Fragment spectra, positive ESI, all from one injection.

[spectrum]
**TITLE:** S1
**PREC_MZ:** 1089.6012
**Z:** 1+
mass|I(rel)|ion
70.0660|889|C4H8N+
72.0817|312|C4H10N+
120.0814|134|C8H10N+
127.0872|191|C6H11N2O+
136.0761|208|C8H10NO+
155.0819|328|C7H11N2O2+
173.1290|517|C8H17N2O2+
201.1239|626|C9H17N2O3+
217.1342|275|C13H17N2O+
229.1553|1000|C11H21N2O3+
245.1293|125|C14H17N2O2+
286.1769|198|C13H24N3O4+
300.1925|243|C14H26N3O4+
383.2301|404|
Call: The ion is C55H81N10O13+. Elutes at 6.8 min.

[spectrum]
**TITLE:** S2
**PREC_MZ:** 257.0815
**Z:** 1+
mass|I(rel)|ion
95.0499|189|C6H7O+ (piece *c1ccc(O)cc1)
107.0498|216|C7H7O+
123.0446|1000|C7H7O2+
135.0444|135|C8H7O2+
137.0237|78|C7H5O3+
163.0394|506|C9H7O3+ (piece *C1COc2cc(O)ccc2C1=O)
257.0814|586|precursor
Call: [M+H]+ of Dihydrodaidzein (C15H12O4); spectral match. O=C1c2ccc(O)cc2OCC1c1ccc(O)cc1. Compound class: Isoflavonoids. Elutes at 6.8 min.

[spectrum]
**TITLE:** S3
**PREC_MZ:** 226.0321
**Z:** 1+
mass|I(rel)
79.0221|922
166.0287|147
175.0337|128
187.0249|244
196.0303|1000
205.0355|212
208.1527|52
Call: No confident match or formula. Elutes at 6.8 min.

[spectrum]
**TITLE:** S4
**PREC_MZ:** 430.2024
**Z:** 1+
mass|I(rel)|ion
61.0116|91|C2H5S+
70.0660|1000|C4H8N+
174.0588|171|C7H12NO2S+
229.1553|305|C11H21N2O3+
299.1066|40|C13H19N2O4S+
Call: C19H32N3O6S+; most likely C19H31N3O6S as [M+H]+. No structure assigned. Elutes at 6.9 min.

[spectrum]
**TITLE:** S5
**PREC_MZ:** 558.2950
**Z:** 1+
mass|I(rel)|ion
70.0660|1000|C4H8N+
155.0820|81|C7H11N2O2+
183.0770|254|C8H11N2O3+
229.1554|698|C11H21N2O3+
302.1508|59|C16H20N3O3+
Call: The ion is C28H40N5O7+. Elutes at 6.9 min.

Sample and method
Source: Bacteroides thetaiotaomicron
Acquired on: Q Exactive
Treatment: chemical mixture added
Strain: VPI-5482
Time: 18 h
Method: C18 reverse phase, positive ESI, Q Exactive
Extract: methanol-water 1:1
Project: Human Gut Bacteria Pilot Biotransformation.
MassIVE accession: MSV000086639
